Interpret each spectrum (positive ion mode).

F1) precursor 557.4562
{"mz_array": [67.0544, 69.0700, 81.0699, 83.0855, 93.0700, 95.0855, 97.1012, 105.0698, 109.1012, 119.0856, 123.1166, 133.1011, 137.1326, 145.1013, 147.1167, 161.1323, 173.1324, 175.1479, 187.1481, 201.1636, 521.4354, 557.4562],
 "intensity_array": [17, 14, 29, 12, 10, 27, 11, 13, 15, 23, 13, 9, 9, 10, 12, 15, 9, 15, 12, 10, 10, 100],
 "ion": ["C5H7+", "C5H9+", "C6H9+", "C6H11+", "C7H9+", "C7H11+", "C7H13+", "C8H9+", "C8H13+", "C9H11+", "C9H15+", "C10H13+", "C10H17+", "C11H13+", "C11H15+", "C12H17+", "C13H17+", "C13H19+", "C14H19+", "C15H21+", "C36H57O2+ loss of 2 H2O", "precursor"]}
ID: Ion formula probably C36H61O4+. Retention 7.0 min.

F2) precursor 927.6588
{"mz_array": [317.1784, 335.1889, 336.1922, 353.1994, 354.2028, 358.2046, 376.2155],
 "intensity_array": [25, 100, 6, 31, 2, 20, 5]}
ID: Unassigned. Retention 7.0 min.

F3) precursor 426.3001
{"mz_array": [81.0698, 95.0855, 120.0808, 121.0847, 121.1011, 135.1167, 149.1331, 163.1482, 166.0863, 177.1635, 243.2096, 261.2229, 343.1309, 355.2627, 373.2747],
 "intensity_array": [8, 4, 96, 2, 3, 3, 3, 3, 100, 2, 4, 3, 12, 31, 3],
 "ion": ["C6H9+", "C7H11+", "C8H10N+", "", "C9H13+", "C10H15+", "C11H17+", "C12H19+", "C9H12NO2+", "C13H21+", "", "", "", "", ""]}
ID: C27H39NO3, [M+H]+: FA 18:3 amide of phenylalanine or an isomer (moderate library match). Belongs to N-acyl amide. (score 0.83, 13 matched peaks). Retention 7.1 min.

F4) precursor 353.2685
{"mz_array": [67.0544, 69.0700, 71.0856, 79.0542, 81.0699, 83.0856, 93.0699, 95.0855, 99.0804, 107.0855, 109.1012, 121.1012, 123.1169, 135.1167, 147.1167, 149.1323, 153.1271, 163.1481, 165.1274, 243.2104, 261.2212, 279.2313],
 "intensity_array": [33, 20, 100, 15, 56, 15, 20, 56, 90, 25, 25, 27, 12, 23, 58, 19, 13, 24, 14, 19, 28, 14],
 "ion": ["C5H7+", "C5H9+", "C5H11+", "C6H7+", "C6H9+", "C6H11+", "C7H9+", "C7H11+", "C6H11O+", "C8H11+", "C8H13+", "C9H13+", "C9H15+", "C10H15+", "C11H15+", "C11H17+", "C10H17O+", "C12H19+", "C11H17O+", "C18H27+", "C18H29O+ loss of C3H8O3", "C18H31O2+ loss of C3H6O2"]}
ID: Composition C21H37O4+; not identified further. Retention 7.1 min.

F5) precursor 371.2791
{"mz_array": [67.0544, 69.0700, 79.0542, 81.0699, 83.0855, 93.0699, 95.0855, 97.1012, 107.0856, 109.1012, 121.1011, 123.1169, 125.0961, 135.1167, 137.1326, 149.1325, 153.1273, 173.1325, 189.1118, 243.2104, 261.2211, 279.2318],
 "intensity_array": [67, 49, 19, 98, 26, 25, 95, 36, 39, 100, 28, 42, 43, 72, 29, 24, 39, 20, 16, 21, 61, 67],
 "ion": ["C5H7+", "C5H9+", "C6H7+", "C6H9+", "C6H11+", "C7H9+", "C7H11+", "C7H13+", "C8H11+", "C8H13+", "C9H13+", "C9H15+", "C8H13O+", "C10H15+", "C10H17+", "C11H17+", "C10H17O+", "C13H17+", "", "C18H27+", "C18H29O+", "C18H31O2+ loss of C3H8O3"]}
ID: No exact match. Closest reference: MG 18:3 ([M+H]+ 353.2686), shifted by +18.0106 (+H2O). Ion formula C21H39O5+. Suggests water added: a hydrated form, or a less dehydrated ion of the same compound. The formula is firmer than the structure. Retention 7.2 min.

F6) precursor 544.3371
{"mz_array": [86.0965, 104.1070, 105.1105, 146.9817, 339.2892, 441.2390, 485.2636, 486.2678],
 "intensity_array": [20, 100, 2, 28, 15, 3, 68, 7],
 "ion": ["C5H12N+", "C5H14NO+", "", "C2H5NaO4P+", "C21H39O3+", "C21H39NaO6P+", "C23H43NaO7P+ loss of C3H9N", ""]}
ID: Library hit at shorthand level: LPC 18:1 | C26H52NO7P | [M+Na]+. Belongs to lysophosphatidylcholine. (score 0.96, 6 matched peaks). Retention 7.2 min.

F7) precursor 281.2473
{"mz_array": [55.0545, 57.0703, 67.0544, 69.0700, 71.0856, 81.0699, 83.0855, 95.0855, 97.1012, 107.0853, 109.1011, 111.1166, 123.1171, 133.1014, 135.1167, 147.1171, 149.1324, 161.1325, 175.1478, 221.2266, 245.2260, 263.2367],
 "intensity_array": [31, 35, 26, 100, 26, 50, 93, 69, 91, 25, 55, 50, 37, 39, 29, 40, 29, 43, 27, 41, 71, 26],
 "ion": ["C4H7+", "C4H9+", "C5H7+", "C5H9+", "C5H11+", "C6H9+", "C6H11+", "C7H11+", "C7H13+", "C8H11+", "C8H13+", "C8H15+", "C9H15+", "C10H13+", "C10H15+", "C11H15+", "C11H17+", "", "", "C16H29+ loss of C2H4O2", "C18H29+ loss of 2 H2O", "C18H31O+ loss of H2O"]}
ID: Composition C18H33O2+; not identified further. Class: Fatty Acyls. Retention 7.3 min.

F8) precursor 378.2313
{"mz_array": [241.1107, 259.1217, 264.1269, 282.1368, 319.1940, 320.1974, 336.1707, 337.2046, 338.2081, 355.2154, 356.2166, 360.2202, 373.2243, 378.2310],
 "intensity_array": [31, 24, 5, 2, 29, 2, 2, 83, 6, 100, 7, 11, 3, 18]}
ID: Not annotated. Retention 7.3 min.

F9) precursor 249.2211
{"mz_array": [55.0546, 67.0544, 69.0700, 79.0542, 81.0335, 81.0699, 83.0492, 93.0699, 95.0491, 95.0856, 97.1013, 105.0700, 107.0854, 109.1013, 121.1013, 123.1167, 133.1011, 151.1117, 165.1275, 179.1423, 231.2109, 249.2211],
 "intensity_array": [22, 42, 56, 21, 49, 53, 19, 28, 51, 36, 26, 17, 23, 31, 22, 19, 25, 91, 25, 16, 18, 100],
 "ion": ["C4H7+", "C5H7+", "C5H9+", "C6H7+", "C5H5O+", "C6H9+", "C5H7O+", "C7H9+", "C6H7O+", "C7H11+", "C7H13+", "C8H9+", "C8H11+", "C8H13+", "C9H13+", "C9H15+", "C10H13+", "C10H15O+ loss of C7H14", "C11H17O+ loss of C6H12", "C12H19O+ loss of C5H10", "C17H27+ loss of H2O", "precursor"]}
ID: Composition C17H29O+; not identified further. Retention 7.3 min.

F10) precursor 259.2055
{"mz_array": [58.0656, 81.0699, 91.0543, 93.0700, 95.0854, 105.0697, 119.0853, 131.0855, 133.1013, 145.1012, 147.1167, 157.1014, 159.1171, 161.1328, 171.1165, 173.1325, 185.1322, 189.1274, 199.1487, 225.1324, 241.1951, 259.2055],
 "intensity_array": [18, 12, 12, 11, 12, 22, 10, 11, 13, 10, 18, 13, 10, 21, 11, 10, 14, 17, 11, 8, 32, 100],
 "ion": ["", "C6H9+", "C7H7+", "C7H9+", "C7H11+", "C8H9+", "C9H11+", "C10H11+", "C10H13+", "C11H13+", "C11H15+", "C12H13+", "C12H15+", "C12H17+ loss of C6H10O", "C13H15+ loss of C5H12O", "C13H17+ loss of C5H10O", "C14H17+ loss of C4H10O", "C13H17O+ loss of C5H10", "C15H19+ loss of C3H8O", "", "C18H25+ loss of H2O", "precursor"]}
ID: Composition C18H27O+; not identified further. Class: Fatty Acyls. Retention 7.3 min.

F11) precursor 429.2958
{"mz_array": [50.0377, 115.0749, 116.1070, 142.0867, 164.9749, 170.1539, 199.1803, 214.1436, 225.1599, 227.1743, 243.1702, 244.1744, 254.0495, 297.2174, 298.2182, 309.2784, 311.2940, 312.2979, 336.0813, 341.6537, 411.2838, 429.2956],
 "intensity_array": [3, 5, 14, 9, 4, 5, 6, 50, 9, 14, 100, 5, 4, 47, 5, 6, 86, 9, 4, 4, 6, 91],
 "ion": ["", "C6H11O2+", "C6H14NO+", "C7H12NO2+", "", "C10H20NO+", "C11H23N2O+", "C11H20NO3+", "C12H21N2O2+", "", "C12H23N2O3+", "", "", "C16H29N2O3+", "", "C20H37O2+", "C20H39O2+", "", "", "", "", "precursor"]}
ID: Likely formula C22H40N2O6 ([M+H]+, ion C22H41N2O6+). Retention 7.4 min.

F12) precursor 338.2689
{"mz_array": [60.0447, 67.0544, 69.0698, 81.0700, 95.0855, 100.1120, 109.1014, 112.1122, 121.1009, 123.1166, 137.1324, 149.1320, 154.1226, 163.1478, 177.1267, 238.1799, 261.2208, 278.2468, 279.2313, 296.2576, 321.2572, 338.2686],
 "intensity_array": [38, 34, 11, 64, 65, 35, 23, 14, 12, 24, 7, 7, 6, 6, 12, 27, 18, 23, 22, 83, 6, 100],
 "ion": ["C2H6NO+", "C5H7+", "C5H9+", "C6H9+", "C7H11+", "C6H14N+", "C8H13+", "C7H14N+", "C9H13+", "C9H15+", "C10H17+", "C11H17+", "C9H16NO+", "C12H19+", "C12H17O+", "C14H24NO2+", "C18H29O+ loss of C2H7NO2", "", "C18H31O2+ loss of C2H5NO", "C18H34NO2+ loss of C2H2O", "", "precursor"]}
ID: Composition C20H36NO3+; not identified further. Retention 7.6 min.

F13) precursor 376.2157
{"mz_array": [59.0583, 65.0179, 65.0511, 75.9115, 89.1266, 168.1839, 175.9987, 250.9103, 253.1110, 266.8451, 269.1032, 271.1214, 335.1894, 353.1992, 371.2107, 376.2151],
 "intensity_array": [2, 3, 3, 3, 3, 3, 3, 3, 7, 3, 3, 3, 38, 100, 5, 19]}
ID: No annotation. Retention 7.6 min.

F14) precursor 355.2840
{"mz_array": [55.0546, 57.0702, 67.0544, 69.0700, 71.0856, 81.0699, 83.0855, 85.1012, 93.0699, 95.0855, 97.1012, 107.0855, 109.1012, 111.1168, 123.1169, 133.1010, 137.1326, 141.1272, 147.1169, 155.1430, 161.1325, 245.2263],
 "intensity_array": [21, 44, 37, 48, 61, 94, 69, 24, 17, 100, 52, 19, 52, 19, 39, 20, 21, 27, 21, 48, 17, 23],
 "ion": ["C4H7+", "C4H9+", "C5H7+", "C5H9+", "C5H11+", "C6H9+", "C6H11+", "C6H13+", "C7H9+", "C7H11+", "C7H13+", "C8H11+", "C8H13+", "C8H15+", "C9H15+", "C10H13+", "C10H17+", "C9H17O+", "C11H15+", "C10H19O+", "C12H17+", "C18H29+"]}
ID: Composition C21H39O4+; not identified further. Retention 7.6 min.

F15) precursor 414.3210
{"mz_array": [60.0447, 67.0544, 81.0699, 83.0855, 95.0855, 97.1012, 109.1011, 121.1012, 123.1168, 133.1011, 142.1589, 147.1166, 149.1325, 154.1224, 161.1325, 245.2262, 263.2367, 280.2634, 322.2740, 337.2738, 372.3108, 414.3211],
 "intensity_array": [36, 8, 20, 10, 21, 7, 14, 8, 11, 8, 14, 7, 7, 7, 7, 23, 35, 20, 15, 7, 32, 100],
 "ion": ["C2H6NO+", "C5H7+", "C6H9+", "C6H11+", "C7H11+", "C7H13+", "C8H13+", "C9H13+", "C9H15+", "C10H13+", "C9H20N+", "C11H15+", "C11H17+", "C9H16NO+", "C12H17+", "", "C18H31O+", "C18H34NO+", "C20H36NO2+ loss of C3H8O3", "C21H37O3+ loss of C2H7NO2", "C21H42NO4+ loss of C2H2O", "precursor"]}
ID: Composition C23H44NO5+; not identified further. Retention 7.6 min.

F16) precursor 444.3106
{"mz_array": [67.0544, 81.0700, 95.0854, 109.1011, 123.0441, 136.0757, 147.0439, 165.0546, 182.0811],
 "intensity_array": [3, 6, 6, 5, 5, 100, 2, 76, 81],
 "ion": ["", "C6H9+", "C7H11+", "C8H13+", "C7H7O2+", "C8H10NO+", "C9H7O2+", "C9H9O3+", "C9H12NO3+"]}
ID: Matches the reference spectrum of FA 18:2 amide of tyrosine: C27H41NO4, ion [M+H]+. Class: N-acyl amide. Retention 7.7 min.

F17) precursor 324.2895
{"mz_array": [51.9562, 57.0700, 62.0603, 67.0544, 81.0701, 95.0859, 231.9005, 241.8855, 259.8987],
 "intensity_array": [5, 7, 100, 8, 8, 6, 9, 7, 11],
 "ion": ["", "C4H9+", "C2H8NO+", "C5H7+", "C6H9+", "C7H11+", "", "", ""]}
ID: N-acylethanolamine; NAE 18:2; C20H37NO2; [M+H]+. The chain is known only by its carbons and double bonds. Retention 7.8 min.

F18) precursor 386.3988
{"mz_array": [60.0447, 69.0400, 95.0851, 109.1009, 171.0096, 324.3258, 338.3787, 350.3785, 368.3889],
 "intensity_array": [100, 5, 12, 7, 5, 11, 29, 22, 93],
 "ion": ["C2H6NO+", "", "C7H11+", "C8H13+", "", "C21H42NO+ loss of C3H10O", "C23H48N+ loss of CH4O2", "C24H48N+ loss of 2 H2O", "C24H50NO+ loss of H2O"]}
ID: Likely formula C24H51NO2 ([M+H]+, ion C24H52NO2+). Retention 7.9 min.

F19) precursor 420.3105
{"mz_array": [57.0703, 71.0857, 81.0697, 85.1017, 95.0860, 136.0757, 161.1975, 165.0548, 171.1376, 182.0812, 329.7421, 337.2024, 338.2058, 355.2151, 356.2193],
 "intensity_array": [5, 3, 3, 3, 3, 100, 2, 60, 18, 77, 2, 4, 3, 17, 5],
 "ion": ["C4H9+", "C5H11+", "C6H9+", "C6H13+", "C7H11+", "C8H10NO+", "", "C9H9O3+", "", "C9H12NO3+", "", "", "", "", ""]}
ID: C25H41NO4, [M+H]+: Tyr-C16:0 or an isomer (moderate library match). CCCCCCCCCCCCCCCC(=O)NC(Cc1ccc(O)cc1)C(=O)O Chain isomers are possible. Belongs to Carboxylic acids and derivatives. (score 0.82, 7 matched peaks). Retention 8.0 min.

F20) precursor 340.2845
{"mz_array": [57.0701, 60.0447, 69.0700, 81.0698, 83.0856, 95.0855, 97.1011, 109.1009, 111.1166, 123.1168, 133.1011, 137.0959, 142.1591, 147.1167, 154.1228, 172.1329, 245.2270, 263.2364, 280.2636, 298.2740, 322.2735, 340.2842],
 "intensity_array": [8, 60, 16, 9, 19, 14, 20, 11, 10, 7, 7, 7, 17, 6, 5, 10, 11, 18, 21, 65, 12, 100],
 "ion": ["C4H9+", "C2H6NO+", "C5H9+", "C6H9+", "C6H11+", "C7H11+", "C7H13+", "C8H13+", "C8H15+", "C9H15+", "C10H13+", "C9H13O+", "C9H20N+", "C11H15+", "C9H16NO+", "C9H18NO2+", "C18H29+ loss of C2H9NO3", "C18H31O+ loss of C2H7NO2", "C18H34NO+ loss of C2H4O2", "C18H36NO2+ loss of C2H2O", "C20H36NO2+ loss of H2O", "precursor"]}
ID: Composition C20H38NO3+; not identified further. Retention 8.0 min.

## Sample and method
Study organism: Mammalia
Mass spectrometer: Q Exactive
Study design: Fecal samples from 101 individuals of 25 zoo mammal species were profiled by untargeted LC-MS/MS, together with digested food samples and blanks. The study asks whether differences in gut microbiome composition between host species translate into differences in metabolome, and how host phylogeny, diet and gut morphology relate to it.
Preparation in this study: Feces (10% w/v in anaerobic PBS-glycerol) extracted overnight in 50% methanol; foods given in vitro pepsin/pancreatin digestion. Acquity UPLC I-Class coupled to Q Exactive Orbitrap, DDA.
Extract: 50% methanol
Method: LC-MS/MS, Q Exactive, DDA
Material: in vitro digested food
Title: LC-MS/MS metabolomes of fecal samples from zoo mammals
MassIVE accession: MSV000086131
